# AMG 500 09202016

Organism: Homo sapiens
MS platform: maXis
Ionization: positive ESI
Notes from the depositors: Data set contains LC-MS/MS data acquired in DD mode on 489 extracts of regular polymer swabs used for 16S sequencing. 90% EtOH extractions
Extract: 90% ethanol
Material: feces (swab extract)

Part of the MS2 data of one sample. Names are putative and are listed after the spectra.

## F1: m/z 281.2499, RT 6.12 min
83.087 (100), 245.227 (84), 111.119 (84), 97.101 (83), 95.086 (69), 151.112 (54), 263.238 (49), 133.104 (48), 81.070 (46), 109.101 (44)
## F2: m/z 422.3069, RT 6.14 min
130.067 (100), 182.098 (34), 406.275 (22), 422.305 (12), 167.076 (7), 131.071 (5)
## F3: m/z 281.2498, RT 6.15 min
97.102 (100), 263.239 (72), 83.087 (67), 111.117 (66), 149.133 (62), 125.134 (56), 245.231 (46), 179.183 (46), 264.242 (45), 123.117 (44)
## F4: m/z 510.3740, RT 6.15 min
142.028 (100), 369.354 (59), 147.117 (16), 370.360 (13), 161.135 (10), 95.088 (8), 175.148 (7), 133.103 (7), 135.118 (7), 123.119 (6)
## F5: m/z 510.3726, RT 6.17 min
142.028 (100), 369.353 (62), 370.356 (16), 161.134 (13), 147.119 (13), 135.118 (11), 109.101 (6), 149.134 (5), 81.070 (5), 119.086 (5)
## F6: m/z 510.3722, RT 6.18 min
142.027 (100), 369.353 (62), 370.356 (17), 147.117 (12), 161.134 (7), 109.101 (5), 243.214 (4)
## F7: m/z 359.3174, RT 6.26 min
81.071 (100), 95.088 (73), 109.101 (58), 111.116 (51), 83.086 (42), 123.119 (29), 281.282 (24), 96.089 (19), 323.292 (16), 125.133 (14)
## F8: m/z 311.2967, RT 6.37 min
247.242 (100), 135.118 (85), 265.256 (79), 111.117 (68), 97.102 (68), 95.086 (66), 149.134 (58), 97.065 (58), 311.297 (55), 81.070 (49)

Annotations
F1 (281.2499): Composition C18H33O2+; not identified further. Likely class: Fatty Acyls.
F2 (422.3069): Ion C28H40NO2+, likely [M+H]+ of C28H39NO2; structure open.
F3 (281.2498): Composition C18H33O2+; not identified further. Likely class: Fatty Acyls.
F4 (510.3740): Neutral losses: C2H8NO4P (phosphoethanolamine) to 369.354. [M+H]+ of C29H52NO4P; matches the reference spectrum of CC(C)CCCC(C)C1CCC2C3CC=C4CC(OP(=O)(O)OCCN)CCC4(C)C3CCC12C. A positional isomer or stereoisomer could give the same spectrum.
F5 (510.3726): Main product ions: 369.353 C27H45+, 142.028 C2H9NO4P+. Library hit: CC(C)CCCC(C)C1CCC2C3CC=C4CC(OP(=O)(O)OCCN)CCC4(C)C3CCC12C; C29H52NO4P; [M+H]+.
F6 (510.3722): C29H52NO4P, [M+H]+, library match (level 2). SMILES CC(C)CCCC(C)C1CCC2C3CC=C4CC(OP(=O)(O)OCCN)CCC4(C)C3CCC12C
F7 (359.3174): Assigned ions: 123.119 C9H15+, 111.116 C8H15+, 109.101 C8H13+, 95.088 C7H11+, 83.086 C6H11+, 81.071 C6H9+. Ion C21H43O4+, likely [M+H]+ of C21H42O4; structure open. Likely class: Fatty Acyls.
Structure candidates for C21H42O4 [M+H]+, most likely first: 0.15 CCCCCCCCCCCCCCCC(O)CC(O)COC(C)=O (in silico) | 0.85 none of these
F8 (311.2967): Losses: C2H6O (ethanol) to 265.256. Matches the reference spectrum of FA 18:1 ethyl ester: C20H38O2, ion [M+H]+. Class: fatty acid ester.
